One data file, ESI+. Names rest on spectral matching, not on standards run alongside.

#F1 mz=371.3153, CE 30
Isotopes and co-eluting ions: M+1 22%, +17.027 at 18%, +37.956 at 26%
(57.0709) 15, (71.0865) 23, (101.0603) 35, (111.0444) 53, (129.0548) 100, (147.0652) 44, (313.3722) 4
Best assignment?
Level 2: Di(2-ethylhexyl) adipate | C22H42O4 | [M+H]+ | C(CC)(CCCC)COC(=O)CCCCC(=O)OCC(CC)CCCC. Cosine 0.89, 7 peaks. tR 0.8 min.
Peak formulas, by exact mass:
  m/z 147.0652 C6H11O4+
  m/z 129.0548 C6H9O3+
  m/z 111.0444 C6H7O2+
  m/z 101.0603 C5H9O2+
  m/z 71.0865 C5H11+
  m/z 57.0709 C4H9+ (*CCCC)

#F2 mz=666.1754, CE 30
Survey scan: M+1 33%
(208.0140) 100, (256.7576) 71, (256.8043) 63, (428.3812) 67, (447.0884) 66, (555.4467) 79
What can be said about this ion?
Unknown. tR 0.4 min.

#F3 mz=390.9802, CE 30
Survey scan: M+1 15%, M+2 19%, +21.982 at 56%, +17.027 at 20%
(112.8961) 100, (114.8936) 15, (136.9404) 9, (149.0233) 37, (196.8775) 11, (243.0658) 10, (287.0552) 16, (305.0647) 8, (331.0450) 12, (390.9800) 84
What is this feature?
Unknown. tR 0.2 min.

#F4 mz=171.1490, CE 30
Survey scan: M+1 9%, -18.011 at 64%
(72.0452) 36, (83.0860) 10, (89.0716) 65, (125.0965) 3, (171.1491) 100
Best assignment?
Likely formula C9H18N2O ([M+H]+, ion C9H19N2O+). tR 0.5 min.
Possible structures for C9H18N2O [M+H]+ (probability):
  3-Cyclohexyl-1,1-dimethylurea, CN(C)C(=O)NC1CCCCC1, p=0.28
  something else, p=0.72
Peak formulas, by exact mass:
  m/z 171.1491 C9H19N2O+ precursor
  m/z 125.0965 C8H13O+
  m/z 89.0716 C3H9N2O+
  m/z 83.0860 C6H11+
  m/z 72.0452 C3H6NO+

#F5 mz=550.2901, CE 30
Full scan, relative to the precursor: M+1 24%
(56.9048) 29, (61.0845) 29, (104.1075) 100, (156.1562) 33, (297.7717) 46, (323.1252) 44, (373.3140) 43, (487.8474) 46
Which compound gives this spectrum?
Unknown. tR 0.4 min.

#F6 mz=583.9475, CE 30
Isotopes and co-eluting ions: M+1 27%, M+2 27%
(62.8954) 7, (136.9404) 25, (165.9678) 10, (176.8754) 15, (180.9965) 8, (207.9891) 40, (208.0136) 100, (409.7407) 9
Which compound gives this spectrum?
Unknown. tR 0.3 min.

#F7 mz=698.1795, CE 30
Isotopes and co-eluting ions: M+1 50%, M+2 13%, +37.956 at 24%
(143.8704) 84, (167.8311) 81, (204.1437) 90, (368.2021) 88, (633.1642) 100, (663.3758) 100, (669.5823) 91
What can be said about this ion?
No annotation. tR 0.8 min.

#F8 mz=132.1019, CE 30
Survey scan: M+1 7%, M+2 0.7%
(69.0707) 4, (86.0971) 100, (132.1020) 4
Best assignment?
Likely formula C6H13NO2 ([M+H]+, ion C6H14NO2+). tR 0.7 min.
Possible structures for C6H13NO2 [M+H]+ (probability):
  Leucine, CC(C)CC(N)C(=O)O, p=0.27
  Isoleucine, CCC(C)C(N)C(=O)O, p=0.15
  something else, p=0.58
Peak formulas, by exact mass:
  m/z 132.1020 C6H14NO2+ precursor
  m/z 86.0971 C5H12N+
  m/z 69.0707 C5H9+

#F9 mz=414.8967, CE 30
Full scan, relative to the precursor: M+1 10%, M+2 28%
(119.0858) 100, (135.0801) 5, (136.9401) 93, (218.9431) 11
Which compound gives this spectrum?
Not annotated. tR 0.5 min.

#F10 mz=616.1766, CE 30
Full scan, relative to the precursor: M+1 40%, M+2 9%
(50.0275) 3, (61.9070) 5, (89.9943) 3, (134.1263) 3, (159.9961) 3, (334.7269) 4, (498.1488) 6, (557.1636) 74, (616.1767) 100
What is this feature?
Not annotated. tR 0.8 min.

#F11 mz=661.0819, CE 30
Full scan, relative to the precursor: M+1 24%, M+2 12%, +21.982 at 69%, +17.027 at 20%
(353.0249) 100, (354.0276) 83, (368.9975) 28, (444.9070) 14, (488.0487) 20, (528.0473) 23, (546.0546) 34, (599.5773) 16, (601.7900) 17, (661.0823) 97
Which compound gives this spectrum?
Not annotated. tR 0.2 min.

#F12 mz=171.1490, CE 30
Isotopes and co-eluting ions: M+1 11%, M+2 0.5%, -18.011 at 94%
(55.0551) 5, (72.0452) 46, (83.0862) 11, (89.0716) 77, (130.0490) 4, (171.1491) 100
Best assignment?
Likely formula C9H18N2O ([M+H]+, ion C9H19N2O+). tR 0.6 min.
Possible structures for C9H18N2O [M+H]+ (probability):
  3-Cyclohexyl-1,1-dimethylurea, CN(C)C(=O)NC1CCCCC1, p=0.28
  something else, p=0.72
Peak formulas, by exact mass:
  m/z 171.1491 C9H19N2O+ precursor
  m/z 89.0716 C3H9N2O+
  m/z 83.0862 C6H11+
  m/z 72.0452 C3H6NO+
  m/z 55.0551 C4H7+

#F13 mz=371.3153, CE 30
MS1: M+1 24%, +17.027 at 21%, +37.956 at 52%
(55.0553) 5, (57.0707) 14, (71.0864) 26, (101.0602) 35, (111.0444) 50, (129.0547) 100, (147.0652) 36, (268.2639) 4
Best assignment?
Neutral formula C22H42O4 ([M+H]+); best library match Di(2-ethylhexyl) adipate, SMILES CCCCC(CC)COC(=O)CCCCC(=O)OCC(CC)CCCC. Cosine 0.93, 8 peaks. tR 0.6 min.
Peak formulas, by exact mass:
  m/z 147.0652 C6H11O4+
  m/z 129.0547 C6H9O3+
  m/z 111.0444 C6H7O2+
  m/z 101.0602 C5H9O2+
  m/z 71.0864 C5H11+
  m/z 57.0707 C4H9+ (*CCCC)
  m/z 55.0553 C4H7+

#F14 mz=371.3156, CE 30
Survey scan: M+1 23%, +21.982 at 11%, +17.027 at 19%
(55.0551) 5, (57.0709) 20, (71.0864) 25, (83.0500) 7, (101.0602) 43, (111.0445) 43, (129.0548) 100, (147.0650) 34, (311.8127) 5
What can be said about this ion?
Level 2: Di(2-ethylhexyl) adipate | C22H42O4 | [M+H]+ | CCCCC(CC)COC(=O)CCCCC(=O)OCC(CC)CCCC. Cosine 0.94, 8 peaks. tR 0.0 min.
Peak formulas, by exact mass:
  m/z 147.0650 C6H11O4+
  m/z 129.0548 C6H9O3+
  m/z 111.0445 C6H7O2+
  m/z 101.0602 C5H9O2+
  m/z 83.0500 C5H7O+
  m/z 71.0864 C5H11+
  m/z 57.0709 C4H9+ (*CCCC)
  m/z 55.0551 C4H7+

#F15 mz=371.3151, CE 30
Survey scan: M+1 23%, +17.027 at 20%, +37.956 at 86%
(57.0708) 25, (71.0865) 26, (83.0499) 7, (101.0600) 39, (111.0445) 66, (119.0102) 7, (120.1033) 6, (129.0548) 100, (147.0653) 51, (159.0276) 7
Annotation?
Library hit: Di(2-ethylhexyl) adipate; C22H42O4; [M+H]+; CCCCC(CC)COC(=O)CCCCC(=O)OCC(CC)CCCC. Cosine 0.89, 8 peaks. tR 0.5 min.
Peak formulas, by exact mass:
  m/z 147.0653 C6H11O4+
  m/z 129.0548 C6H9O3+
  m/z 111.0445 C6H7O2+
  m/z 101.0600 C5H9O2+
  m/z 83.0499 C5H7O+
  m/z 71.0865 C5H11+
  m/z 57.0708 C4H9+ (*CCCC)

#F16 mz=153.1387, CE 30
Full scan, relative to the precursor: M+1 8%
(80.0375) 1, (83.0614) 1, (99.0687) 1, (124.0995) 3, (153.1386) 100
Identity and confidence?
The ion is C9H17N2+. tR 0.2 min.
Peak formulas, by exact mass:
  m/z 153.1386 C9H17N2+ precursor
  m/z 83.0614 C4H7N2+

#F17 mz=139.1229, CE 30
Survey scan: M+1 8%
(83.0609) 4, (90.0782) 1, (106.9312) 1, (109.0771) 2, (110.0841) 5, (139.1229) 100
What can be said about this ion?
Likely formula C8H14N2 ([M+H]+, ion C8H15N2+). tR 0.6 min.
Peak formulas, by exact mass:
  m/z 139.1229 C8H15N2+ precursor
  m/z 109.0771 C6H9N2+
  m/z 83.0609 C4H7N2+

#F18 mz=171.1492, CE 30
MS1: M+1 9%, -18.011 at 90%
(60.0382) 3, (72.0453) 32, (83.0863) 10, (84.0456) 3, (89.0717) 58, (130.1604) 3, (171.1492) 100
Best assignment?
Likely formula C9H18N2O ([M+H]+, ion C9H19N2O+). tR 0.8 min.
Possible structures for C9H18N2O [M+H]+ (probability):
  3-Cyclohexyl-1,1-dimethylurea, CN(C)C(=O)NC1CCCCC1, p=0.36
  something else, p=0.64
Peak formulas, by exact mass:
  m/z 171.1492 C9H19N2O+ precursor
  m/z 89.0717 C3H9N2O+
  m/z 84.0456 C4H6NO+
  m/z 83.0863 C6H11+
  m/z 72.0453 C3H6NO+

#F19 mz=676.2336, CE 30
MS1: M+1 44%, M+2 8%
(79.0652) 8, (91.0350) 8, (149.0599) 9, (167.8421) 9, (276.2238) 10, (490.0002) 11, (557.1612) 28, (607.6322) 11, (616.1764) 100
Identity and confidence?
No annotation. tR 0.7 min.

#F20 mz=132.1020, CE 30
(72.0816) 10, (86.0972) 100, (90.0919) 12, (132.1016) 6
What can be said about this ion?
Likely formula C6H13NO2 ([M+H]+, ion C6H14NO2+). Class: Carboxylic acids and derivatives. tR 0.1 min.
Possible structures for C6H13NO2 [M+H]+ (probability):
  Leucine, CC(C)CC(N)C(=O)O, p=0.27
  Isoleucine, CCC(C)C(N)C(=O)O, p=0.15
  something else, p=0.58
Peak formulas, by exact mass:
  m/z 132.1016 C6H14NO2+ precursor
  m/z 90.0919 C4H12NO+
  m/z 86.0972 C5H12N+
  m/z 72.0816 C4H10N+

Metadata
Organism: Homo sapiens
MS platform: Thermo Q Exactive Orbitrap
Sample: material: whole blood; method: reversed-phase C18, positive mode; extract: methanol; clinical group: MSUD after liver transplant; sample source: Whole blood; chromatography: Reversed phase; Phenomenex Kinetex C18 (30 x 2.1mm,1.7um)
Data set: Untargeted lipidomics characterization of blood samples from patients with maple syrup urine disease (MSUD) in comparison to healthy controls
